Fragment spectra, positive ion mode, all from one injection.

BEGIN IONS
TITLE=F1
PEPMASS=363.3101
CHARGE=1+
363.3103 6 precursor
195.1225 21 C8H19O5+
177.1120 6
151.0963 5 C6H15O4+
133.0859 35
107.0705 6 C4H11O3+
90.0634 5
89.0602 100
85.1017 16 C6H13+
END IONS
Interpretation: Composition C20H43O5+; not identified further. Likely class: Organooxygen compounds. (p = 1.00). It comes off at 5.6 min.

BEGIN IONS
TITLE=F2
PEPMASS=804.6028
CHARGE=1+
285.2784 4
221.1379 3
177.1119 17 C8H17O4+
134.0893 3
133.0859 53
131.0702 3
117.0912 9 C6H13O2+
97.1015 4 C7H13+
90.0634 4
89.0602 100 C4H9O2+
87.0445 12 C4H7O2+
85.1017 15 C6H13+
83.0860 3
END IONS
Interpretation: C40H86NO14+; most likely C40H82O14 as [M+NH4]+. No structure assigned. Likely class: Organooxygen compounds. (p = 0.93). It comes off at 5.7 min.
Chance of each structure for C40H82O14 [M+NH4]+: CCCCCCCCCCCCCCOCCOCCOCCOCCOCCOCCOCCOCCOCCOCCOCCOCCOCCO: 0.49 | something else: 0.51

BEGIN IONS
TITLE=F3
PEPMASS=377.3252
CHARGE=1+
377.3257 5 precursor
196.1263 3
195.1225 29 C8H19O5+
177.1119 7
151.0963 7 C6H15O4+
133.0859 40
107.0705 8 C4H11O3+
103.0393 5 C4H7O3+
90.0634 5
89.0602 100
87.0445 4 C4H7O2+
85.1017 17 C6H13+
END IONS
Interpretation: C21H45O5+; most likely C21H44O5 as [M+H]+. No structure assigned. Likely class: Organooxygen compounds. (p = 0.99). It comes off at 5.7 min.
Chance of each structure for C21H44O5 [M+H]+: 2-[2-[2-(2-tridecoxyethoxy)ethoxy]ethoxy]ethanol, CCCCCCCCCCCCCOCCOCCOCCOCCO: 0.43 | 2-[2-[2-[2-(11-methyldodecoxy)ethoxy]ethoxy]ethoxy]ethanol, CC(C)CCCCCCCCCCOCCOCCOCCOCCO: 0.05 | something else: 0.52

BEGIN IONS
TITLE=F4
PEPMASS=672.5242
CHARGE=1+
655.4973 3
329.3038 3
285.2784 5 C18H37O2+
221.1383 4
177.1119 18 C8H17O4+
134.0892 4
133.0859 54
117.0911 8 C6H13O2+
97.1015 5 C7H13+
90.0634 4
89.0601 100 C4H9O2+
87.0445 7 C4H7O2+
85.1017 16 C6H13+
83.0860 3
END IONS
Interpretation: C34H74NO11+; most likely C34H70O11 as [M+NH4]+. No structure assigned. Likely class: Organooxygen compounds. (p = 0.98). It comes off at 5.7 min.
Chance of each structure for C34H70O11 [M+NH4]+: CCCCCCCCCCCCCCOCCOCCOCCOCCOCCOCCOCCOCCOCCOCCO: 0.50 | something else: 0.50

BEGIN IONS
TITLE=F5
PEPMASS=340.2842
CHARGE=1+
340.2842 100 precursor
322.2739 7 C20H36NO2+ (H2O lost)
299.2773 16
298.2737 64 C18H36NO2+ (C2H2O lost)
281.2671 7
280.2631 30 C18H34NO+ (C2H4O2 lost)
263.2365 8 C18H31O+ (C2H7NO2 lost)
245.2263 5 C18H29+ (C2H9NO3 lost)
172.1328 5 C9H18NO2+
161.1322 3 C12H17+
154.1224 4 C9H16NO+
149.1323 3 C11H17+
147.1165 4 C11H15+
142.1589 11 C9H20N+
137.0961 3 C9H13O+
135.1168 3 C10H15+
133.1011 4
123.1169 4 C9H15+
121.1013 4 C9H13+
119.0857 3 C9H11+
111.1171 4 C8H15+
109.1014 7 C8H13+
107.0859 3
97.1015 11 C7H13+
95.0859 10 C7H11+
89.0601 3
83.0860 12 C6H11+
81.0704 8 C6H9+
END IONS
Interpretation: C20H38NO3+; most likely C20H37NO3 as [M+H]+. No structure assigned. Likely class: Fatty Acyls. (p = 0.79). It comes off at 5.6 min.

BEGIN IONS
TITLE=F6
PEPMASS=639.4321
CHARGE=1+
639.4326 14 precursor
612.4408 14
611.4375 34 C32H59N4O7+ (CO lost)
458.3219 8 C23H44N3O6+
440.3117 4 C23H42N3O5+
328.2314 5
327.2276 28 C17H31N2O4+
300.2354 5
299.2325 25 C16H31N2O3+
285.2168 13 C15H29N2O3+
283.2629 4 C18H35O2+
228.1592 16 C12H22NO3+
177.1121 8
172.1327 4
171.1378 3
146.1174 5 C7H16NO2+
133.0859 26
117.0912 3
109.1014 4
101.1157 7
100.1124 100 C6H14N+
97.1016 4
95.0860 4 C7H11+
89.0602 45
87.0446 5 C4H7O2+
86.0969 21 C5H12N+
85.1017 6 C6H13+
81.0704 4 C6H9+
END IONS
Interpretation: C33H59N4O8+; most likely C33H58N4O8 as [M+H]+. No structure assigned. Likely class: Peptidomimetics. (p = 0.98). It comes off at 5.6 min.
Chance of each structure for C33H58N4O8 [M+H]+: Sporidesmolide-I, CC(C)CC1N=C(O)C(C(C)C)N=C(O)C(C(C)C)OC(=O)C(CC(C)C)N(C)C(=O)C(C(C)C)N=C(O)C(C(C)C)OC1=O: 0.22 | CC(C)CC1NC(=O)C(C(C)C)NC(=O)CC(C)COC(=O)C(CC(C)C)N(C)C(=O)C(C(C)C)NC(=O)C(C(C)C)OC1=O: 0.20 | something else: 0.58

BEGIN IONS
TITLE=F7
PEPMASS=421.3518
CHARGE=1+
240.1518 3
239.1486 23 C10H23O6+
195.1224 6 C8H19O5+
180.9895 17
177.1119 10
151.0964 5 C6H15O4+
134.0892 4
133.0859 58
90.0634 5
89.0602 100
85.1017 18 C6H13+
END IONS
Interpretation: C23H49O6+; most likely C23H48O6 as [M+H]+. No structure assigned. Likely class: Organooxygen compounds. (p = 0.93). It comes off at 5.6 min.
Chance of each structure for C23H48O6 [M+H]+: 2-[2-[2-[2-(2-tridecoxyethoxy)ethoxy]ethoxy]ethoxy]ethanol, CCCCCCCCCCCCCOCCOCCOCCOCCOCCO: 0.46 | CC(C)CC(C)CC(C)CC(C)COCCOCCOCCOCCOCCO: 0.04 | CC(C)CC(C)CCCC(C)CCOCCOCCOCCOCCOCCO: 0.03 | something else: 0.47

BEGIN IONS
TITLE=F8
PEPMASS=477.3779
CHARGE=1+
310.2816 6
309.2782 24
196.1259 10
195.1225 100 C8H19O5+
177.1120 10
151.0963 10 C6H15O4+
134.0892 4
133.0859 51
107.0705 8 C4H11O3+
90.0634 5
89.0601 94
END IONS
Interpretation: Composition C26H53O7+; not identified further. Another ion of the same compound would help confirm this. (p = 0.95). It comes off at 5.5 min.

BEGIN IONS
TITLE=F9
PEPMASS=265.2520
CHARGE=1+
265.2521 100 precursor
248.2452 13
247.2416 50 C18H31+ (H2O lost)
225.1268 6
191.1792 6 C14H23+ (C4H10O lost)
177.1636 10 C13H21+ (C5H12O lost)
165.1638 6 C12H21+
163.1479 15 C12H19+
151.1481 8 C11H19+
149.1324 24 C11H17+
137.1324 8 C10H17+
135.1168 32 C10H15+
123.1168 17 C9H15+
121.1012 34 C9H13+
111.1170 17 C8H15+
111.0807 6 C7H11O+
109.1014 34 C8H13+
107.0858 18 C8H11+
99.0808 4 C6H11O+
97.1015 40 C7H13+
97.0652 9 C6H9O+
96.0892 5
95.0859 51 C7H11+
93.0703 17 C7H9+
85.1016 6 C6H13+
83.0860 42 C6H11+
81.0704 41 C6H9+
79.0547 7 C6H7+
END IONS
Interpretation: Composition C18H33O+; not identified further. Likely class: Fatty Acyls. (p = 1.00). It comes off at 5.5 min.

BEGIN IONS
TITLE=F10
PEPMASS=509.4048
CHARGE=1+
327.2009 7 C14H31O8+
311.2940 5
283.1747 9 C12H27O7+
256.2349 8
255.2315 60 C16H31O2+
177.1120 14
134.0892 4
133.0859 59
90.0635 4
89.0602 100
87.0445 4 C4H7O2+
85.1017 11 C6H13+
END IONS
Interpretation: C27H57O8+; most likely C27H56O8 as [M+H]+. No structure assigned. Likely class: Organooxygen compounds. (p = 0.93). It comes off at 5.6 min.
Chance of each structure for C27H56O8 [M+H]+: CCCCCCCCCCCCCOCCOCCOCCOCCOCCOCCOCCO: 0.11 | CC(C)CCCCCCCCCCOCCOCCOCCOCCOCCOCCOCCO: 0.05 | something else: 0.84

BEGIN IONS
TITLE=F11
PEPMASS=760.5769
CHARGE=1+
760.5768 3 precursor
547.3317 4
285.2783 3
221.1383 4
177.1119 19 C8H17O4+
134.0892 4
133.0859 62
131.0702 3
117.0911 7 C6H13O2+
90.0634 4
89.0602 100 C4H9O2+
87.0445 12 C4H7O2+
85.1017 11 C6H13+
END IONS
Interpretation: C38H82NO13+; most likely C38H78O13 as [M+NH4]+. No structure assigned. Likely class: Organooxygen compounds. (p = 0.97). It comes off at 5.7 min.
Chance of each structure for C38H78O13 [M+NH4]+: CCCCCCCCCCCCCCOCCOCCOCCOCCOCCOCCOCCOCCOCCOCCOCCOCCO: 0.30 | something else: 0.70

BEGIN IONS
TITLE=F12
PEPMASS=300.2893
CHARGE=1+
300.2895 100 precursor
284.2660 14
283.2623 59 C18H35O2+ (NH3 lost)
282.2785 18 C18H36NO+ (H2O lost)
264.2397 7
263.2366 8
246.2337 8
245.2261 7
161.1325 5
149.1324 5 C11H17+
147.1166 6 C11H15+
135.1170 5 C10H15+
133.1011 8
123.1170 11 C9H15+
121.1013 6 C9H13+
115.0392 6
111.1171 11 C8H15+
109.1014 24 C8H13+
107.0858 5 C8H11+
98.1049 6
97.1016 28 C7H13+
96.0903 6
95.0859 37 C7H11+
87.0453 5
85.1017 18 C6H13+
84.0894 5
83.0860 26 C6H11+
81.0704 26 C6H9+
END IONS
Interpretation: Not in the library, but it fragments like Heptadecanoyl Ethanolamide (CCCCCCCCCCCCCCCCC(=O)NCCO) offset by -14.0157 = -CH2. So [M+H]+ of C18H37NO2. Likely change: one CH2 fewer (demethylated form or lower homolog). The scaffold is a hypothesis. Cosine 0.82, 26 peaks. It comes off at 5.6 min.

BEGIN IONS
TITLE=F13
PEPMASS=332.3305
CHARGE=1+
332.3306 100 precursor
241.2716 5
240.2682 25 C16H34N+ (C7H8 lost)
151.0962 1
149.0595 2
119.0856 8 C9H11+
92.0579 3
91.0546 43 C7H7+
89.0601 4
END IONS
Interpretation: [M]+ of C23H42N: Benzyl-dimethyl-tetradecylammonium, CCCCCCCCCCCCCC[N+](C)(C)Cc1ccccc1, or an isomer much like it. Likely class: Benzene and substituted derivatives. (p = 0.93). It comes off at 5.7 min.
Chance of each structure for C23H42N [M]+: Benzyl-dimethyl-tetradecylammonium, CCCCCCCCCCCCCC[N+](C)(C)Cc1ccccc1: 0.93 | something else: 0.07

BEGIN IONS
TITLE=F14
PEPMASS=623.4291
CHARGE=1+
623.4304 100 precursor
606.4227 11
605.4191 22 C39H57O5+ (H2O lost)
435.3248 18 C30H43O2+
417.3147 12 C30H41O+
309.2781 9 C20H37O2+
229.1583 10 C16H21O+
215.1429 10 C15H19O+
203.1792 10 C15H23+
175.1479 10 C13H19+
147.1166 9 C11H15+
145.1010 9 C11H13+
137.1324 11 C10H17+
135.1167 9 C10H15+
133.1028 12
133.0873 16
123.1169 10 C9H15+
121.1013 14 C9H13+
119.0856 15 C9H11+
109.1014 18 C8H13+
107.0857 22 C8H11+
105.0701 14 C8H9+
97.1015 9 C7H13+
95.0859 21 C7H11+
93.0703 10 C7H9+
89.0602 24
83.0860 12 C6H11+
81.0704 13 C6H9+
END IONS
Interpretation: Composition C39H59O6+; not identified further. (p = 0.97). It comes off at 5.5 min.

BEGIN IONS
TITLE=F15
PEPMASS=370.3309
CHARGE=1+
370.3312 17 precursor
353.3236 31
352.3205 100 C22H42NO2+ (H2O lost)
325.3288 6
324.3255 24 C21H42NO+ (CH2O2 lost)
268.2629 8 C17H34NO+
201.2403 16
200.2370 95 C13H30N+
198.2214 8 C13H28N+
153.0907 7 C9H13O2+
135.0803 5 C9H11O+
125.0961 7 C8H13O+
114.0914 3
107.0857 8 C8H11+
89.0601 3
END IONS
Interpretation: C22H44NO3+; most likely C22H43NO3 as [M+H]+. No structure assigned. Likely class: Fatty Acyls. (p = 0.98). It comes off at 5.7 min.

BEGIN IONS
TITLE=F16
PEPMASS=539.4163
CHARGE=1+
177.1120 12 C8H17O4+
134.0892 3
133.0859 48
117.0912 5 C6H13O2+
97.1015 5 C7H13+
90.0634 5
89.0602 100 C4H9O2+
87.0445 6 C4H7O2+
85.1017 16 C6H13+
END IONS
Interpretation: Composition C28H59O9+; not identified further. Likely class: Organooxygen compounds. (p = 0.95). It comes off at 5.5 min.

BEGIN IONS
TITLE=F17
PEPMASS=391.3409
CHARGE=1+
391.3412 5 precursor
195.1225 27 C8H19O5+
177.1119 7
151.0962 7 C6H15O4+
149.0231 8
133.0858 39
107.0705 5 C4H11O3+
90.0634 5
89.0601 100
85.1016 16 C6H13+
END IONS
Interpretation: Composition C22H47O5+; not identified further. Likely class: Organooxygen compounds. (p = 1.00). It comes off at 5.8 min.

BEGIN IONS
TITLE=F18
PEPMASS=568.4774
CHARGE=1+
568.4789 21 precursor
524.4222 5
523.4197 13 C28H59O8+ (C2H7N lost)
329.3040 3
327.2005 11 C14H31O8+
285.2776 5
221.1381 4
177.1119 20
134.0892 5
133.0858 62
117.0911 6 C6H13O2+
97.1014 5 C7H13+
90.0634 6
89.0601 100
87.0445 25 C4H7O2+
85.1016 17 C6H13+
83.0861 4
END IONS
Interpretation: C30H66NO8+; most likely C30H62O8 as [M+NH4]+. No structure assigned. Likely class: Organooxygen compounds. (p = 0.96). It comes off at 5.8 min.
Chance of each structure for C30H62O8 [M+NH4]+: CCCCCCCCCCCCCCCCOCCOCCOCCOCCOCCOCCOCCO: 0.57 | something else: 0.43

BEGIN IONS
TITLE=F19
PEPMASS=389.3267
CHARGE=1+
311.2551 9
310.2820 5
309.2784 23 C20H37O2+ (C2H8O3 lost)
265.2526 4
173.1324 4 C13H17+
167.0338 11
149.0232 93
135.1168 4 C10H15+
133.0859 8
121.1012 4 C9H13+
109.1015 6 C8H13+
108.0738 5
107.0705 100 C4H11O3+
97.1016 6 C7H13+
95.0860 7 C7H11+
93.0703 3
90.0634 4
89.0602 77
85.1017 4 C6H13+
83.0860 6 C6H11+
81.0704 7 C6H9+
END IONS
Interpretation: C22H45O5+; most likely C22H44O5 as [M+H]+. No structure assigned. Likely class: Fatty Acyls. (p = 0.97). It comes off at 5.5 min.
Chance of each structure for C22H44O5 [M+H]+: 2-(2-hydroxyethoxy)ethyl 12-hydroxyoctadecanoate, CCCCCCC(O)CCCCCCCCCCC(=O)OCCOCCO: 0.30 | CCCCCCCCC(O)CCCCCCCCC(=O)OCCOCCO (in silico): 0.03 | something else: 0.67

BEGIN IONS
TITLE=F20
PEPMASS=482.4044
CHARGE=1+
465.3781 6 C25H53O7+ (NH3 lost)
447.3459 4
436.3710 4
283.1747 12 C12H27O7+
239.1486 4 C10H23O6+
221.1377 4
177.1118 20
134.0891 5
133.0858 54
117.0911 3
102.0678 4
97.1015 4 C7H13+
90.0634 7
89.0601 100
87.0445 9 C4H7O2+
85.1017 14 C6H13+
80.0550 4
END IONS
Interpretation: C25H56NO7+; most likely C25H52O7 as [M+NH4]+. No structure assigned. Likely class: Organooxygen compounds. (p = 0.98). It comes off at 5.8 min.
Chance of each structure for C25H52O7 [M+NH4]+: CCCCCCCCCCCCCOCCOCCOCCOCCOCCOCCO: 0.30 | CC(C)CCCCCCCCCCOCCOCCOCCOCCOCCOCCO: 0.09 | something else: 0.61

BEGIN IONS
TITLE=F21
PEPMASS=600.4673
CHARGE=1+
583.4416 5 C30H63O10+ (NH3 lost)
415.2529 4 C18H39O10+
301.2731 4
257.2469 6 C16H33O2+
221.1381 4
177.1120 20 C8H17O4+
134.0892 5
133.0859 56
117.0912 7 C6H13O2+
111.1171 3
97.1015 5 C7H13+
90.0635 5
89.0602 100 C4H9O2+
87.0446 8 C4H7O2+
85.1017 16 C6H13+
83.0860 3
END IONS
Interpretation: C30H66NO10+; most likely C30H62O10 as [M+NH4]+. No structure assigned. Likely class: Organooxygen compounds. (p = 0.96). It comes off at 5.6 min.
Chance of each structure for C30H62O10 [M+NH4]+: CCCCCCCCCCOCC(C)OCC(C)OCCOCCOCCOCCOCCOCCOCCO: 0.51 | Polidocanol, CCCCCCCCCCCCOCCOCCOCCOCCOCCOCCOCCOCCOCCO: 0.03 | something else: 0.46

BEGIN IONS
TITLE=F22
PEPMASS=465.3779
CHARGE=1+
283.1747 14 C12H27O7+
255.2315 15 C16H31O2+
239.1487 7 C10H23O6+
177.1120 14
134.0893 4
133.0859 52
90.0635 5
89.0602 100
85.1017 11 C6H13+
END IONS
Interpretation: C25H53O7+; most likely C25H52O7 as [M+H]+. No structure assigned. Likely class: Organooxygen compounds. (p = 0.97). It comes off at 5.6 min.
Chance of each structure for C25H52O7 [M+H]+: CCCCCCCCCCCCCOCCOCCOCCOCCOCCOCCO: 0.26 | CC(C)CCCCCCCCCCOCCOCCOCCOCCOCCOCCO: 0.04 | something else: 0.70

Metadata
Source given for the study: environmental samples
Acquired on: Q Exactive
This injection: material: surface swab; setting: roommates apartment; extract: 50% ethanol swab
Study: MS Human Habitat Group 4
Keywords: Room, floor, furniture, environment
